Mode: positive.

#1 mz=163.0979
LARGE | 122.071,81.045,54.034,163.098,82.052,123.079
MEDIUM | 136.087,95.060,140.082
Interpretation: Ion formula C8H11N4+; adduct and structure open. (p = 1.00). Retention 9.0 min.
Assigned peaks: m/z 54.034 C3H4N+ | m/z 81.045 C4H5N2+ (C4H6N2 lost) | m/z 95.060 C5H7N2+ (C3H4N2 lost) | m/z 122.071 C6H8N3+ (C2H3N lost) | m/z 123.079 C6H9N3+• | m/z 136.087 C7H10N3+ (HCN lost) | m/z 163.098 precursor

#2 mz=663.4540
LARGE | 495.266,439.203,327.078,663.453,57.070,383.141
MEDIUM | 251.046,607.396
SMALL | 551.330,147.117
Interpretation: Ion formula C42H64O4P+; adduct and structure open. Likely class: Organic phosphoric acids and derivatives. (p = 0.94). Retention 9.0 min.
Assigned peaks: m/z 57.070 C4H9+ | m/z 147.117 C11H15+ | m/z 251.046 C12H12O4P+ | m/z 327.078 C18H16O4P+ | m/z 383.141 C22H24O4P+ | m/z 439.203 C26H32O4P+ | m/z 495.266 C30H40O4P+ | m/z 551.330 C34H48O4P+ | m/z 663.453 precursor

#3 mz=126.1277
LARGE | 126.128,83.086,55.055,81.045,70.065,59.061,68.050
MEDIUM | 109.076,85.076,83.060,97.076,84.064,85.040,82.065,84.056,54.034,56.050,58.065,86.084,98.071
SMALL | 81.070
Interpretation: Ion formula C8H16N+; adduct and structure open. (p = 0.91). Retention 9.0 min.
Assigned peaks: m/z 54.034 C3H4N+ (C5H12 lost) | m/z 55.055 C4H7+ (C4H9N lost) | m/z 56.050 C3H6N+ (C5H10 lost) | m/z 58.065 C3H8N+ (C5H8 lost) | m/z 68.050 C4H6N+ (C4H10 lost) | m/z 70.065 C4H8N+ (C4H8 lost) | m/z 81.070 C6H9+ (C2H7N lost) | m/z 82.065 C5H8N+ (C3H8 lost) | m/z 83.086 C6H11+ (C2H5N lost) | m/z 126.128 precursor

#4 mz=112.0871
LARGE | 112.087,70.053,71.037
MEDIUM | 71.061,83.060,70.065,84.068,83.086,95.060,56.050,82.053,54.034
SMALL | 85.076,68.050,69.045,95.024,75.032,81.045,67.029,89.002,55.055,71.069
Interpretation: Ion formula C5H10N3+; adduct and structure open. (p = 1.00). Retention 9.1 min.
Assigned peaks: m/z 54.034 C3H4N+ (C2H6N2 lost) | m/z 55.055 C4H7+ (CH3N3 lost) | m/z 56.050 C3H6N+ (C2H4N2 lost) | m/z 67.029 C3H3N2+ (C2H7N lost) | m/z 68.050 C4H6N+ (CH4N2 lost) | m/z 69.045 C3H5N2+ (C2H5N lost) | m/z 70.065 C4H8N+ (CH2N2 lost) | m/z 71.061 C3H7N2+ (C2H3N lost) | m/z 81.045 C4H5N2+ (CH5N lost) | m/z 83.060 C4H7N2+ (CH3N lost) | m/z 85.076 C4H9N2+ (HCN lost) | m/z 95.060 C5H7N2+ (NH3 lost) | m/z 112.087 precursor

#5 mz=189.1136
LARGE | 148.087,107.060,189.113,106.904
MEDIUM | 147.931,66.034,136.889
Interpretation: Ion formula C10H13N4+; adduct and structure open. (p = 1.00). Retention 9.0 min.
Assigned peaks: m/z 66.034 C4H4N+ | m/z 107.060 C6H7N2+ (C4H6N2 lost) | m/z 148.087 C8H10N3+ (C2H3N lost) | m/z 189.113 precursor

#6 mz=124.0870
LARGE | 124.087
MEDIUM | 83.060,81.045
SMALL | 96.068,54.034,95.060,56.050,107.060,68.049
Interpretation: Ion formula C6H10N3+; adduct and structure open. (p = 1.00). Retention 9.0 min.
Assigned peaks: m/z 54.034 C3H4N+ (C3H6N2 lost) | m/z 56.050 C3H6N+ (C3H4N2 lost) | m/z 68.049 C4H6N+ (C2H4N2 lost) | m/z 81.045 C4H5N2+ (C2H5N lost) | m/z 83.060 C4H7N2+ (C2H3N lost) | m/z 95.060 C5H7N2+ (CH3N lost) | m/z 107.060 C6H7N2+ (NH3 lost) | m/z 124.087 precursor

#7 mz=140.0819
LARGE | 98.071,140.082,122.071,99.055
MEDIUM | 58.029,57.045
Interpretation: C6H10N3O+; most likely C6H9N3O as [M+H]+. No structure assigned. (p = 0.99). Retention 9.0 min.
Assigned peaks: m/z 57.045 C2H5N2+ (C4H5NO lost) | m/z 58.029 C2H4NO+ (C4H6N2 lost) | m/z 98.071 C4H8N3+ (C2H2O lost) | m/z 99.055 C4H7N2O+ (C2H3N lost) | m/z 122.071 C6H8N3+ (H2O lost) | m/z 140.082 precursor
Ranked candidates for C6H9N3O [M+H]+: N-(1-methylpyrazol-4-yl)acetamide, CC(=O)Nc1cnn(C)c1 (0.07) | N-(2-methyl-1H-imidazol-5-yl)acetamide, CC(=O)Nc1cnc(C)[nH]1 (0.06) | something else (0.87)

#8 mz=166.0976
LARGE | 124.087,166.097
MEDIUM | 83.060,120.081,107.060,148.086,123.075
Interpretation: C8H12N3O+; most likely C8H11N3O as [M+H]+. No structure assigned. (p = 0.84). Retention 9.0 min.
Assigned peaks: m/z 83.060 C4H7N2+ (C4H5NO lost) | m/z 107.060 C6H7N2+ (C2H5NO lost) | m/z 124.087 C6H10N3+ (C2H2O lost) | m/z 148.086 C8H10N3+ (H2O lost) | m/z 166.097 precursor

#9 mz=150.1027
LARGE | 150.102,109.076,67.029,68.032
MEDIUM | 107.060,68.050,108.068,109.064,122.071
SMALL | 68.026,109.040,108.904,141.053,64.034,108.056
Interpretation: Ion formula C8H12N3+; adduct and structure open. (p = 0.98). Retention 9.0 min.
Assigned peaks: m/z 67.029 C3H3N2+ (C5H9N lost) | m/z 68.050 C4H6N+ (C4H6N2 lost) | m/z 107.060 C6H7N2+ (C2H5N lost) | m/z 108.056 C5H6N3+ (C3H6 lost) | m/z 108.068 C6H8N2+• | m/z 109.064 C5H7N3+• | m/z 109.076 C6H9N2+ (C2H3N lost) | m/z 122.071 C6H8N3+ (C2H4 lost) | m/z 150.102 precursor

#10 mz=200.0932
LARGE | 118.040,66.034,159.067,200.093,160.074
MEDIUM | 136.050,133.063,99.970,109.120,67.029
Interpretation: Ion formula C10H10N5+; adduct and structure open. (p = 1.00). Retention 9.0 min.
Assigned peaks: m/z 66.034 C4H4N+ | m/z 67.029 C3H3N2+ | m/z 118.040 C6H4N3+ (C4H6N2 lost) | m/z 159.067 C8H7N4+ (C2H3N lost) | m/z 160.074 C8H8N4+• | m/z 200.093 precursor

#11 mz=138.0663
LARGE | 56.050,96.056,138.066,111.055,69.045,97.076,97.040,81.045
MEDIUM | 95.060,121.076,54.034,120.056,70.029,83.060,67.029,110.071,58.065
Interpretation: Ion formula C6H8N3O+; adduct and structure open. (p = 1.00). Retention 9.0 min.
Assigned peaks: m/z 54.034 C3H4N+ (C3H4N2O lost) | m/z 56.050 C3H6N+ (C3H2N2O lost) | m/z 67.029 C3H3N2+ (C3H5NO lost) | m/z 69.045 C3H5N2+ (C3H3NO lost) | m/z 70.029 C3H4NO+ (C3H4N2 lost) | m/z 81.045 C4H5N2+ (C2H3NO lost) | m/z 83.060 C4H7N2+ (C2HNO lost) | m/z 95.060 C5H7N2+ (HNCO lost) | m/z 96.056 C4H6N3+ (C2H2O lost) | m/z 97.040 C4H5N2O+ (C2H3N lost) | m/z 110.071 C5H8N3+ (CO lost) | m/z 111.055 C5H7N2O+ (HCN lost) | m/z 120.056 C6H6N3+ (H2O lost) | m/z 138.066 precursor

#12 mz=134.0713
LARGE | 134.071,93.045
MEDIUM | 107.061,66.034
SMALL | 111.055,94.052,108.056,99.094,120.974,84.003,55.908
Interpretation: Ion formula C7H8N3+; adduct and structure open. (p = 1.00). Retention 9.0 min.
Assigned peaks: m/z 66.034 C4H4N+ (C3H4N2 lost) | m/z 93.045 C5H5N2+ (C2H3N lost) | m/z 94.052 C5H6N2+• | m/z 107.061 C6H7N2+ (HCN lost) | m/z 108.056 C5H6N3+ (C2H2 lost) | m/z 134.071 precursor

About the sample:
Organism or sample type: Mus musculus
Acquired on: Q Exactive
Data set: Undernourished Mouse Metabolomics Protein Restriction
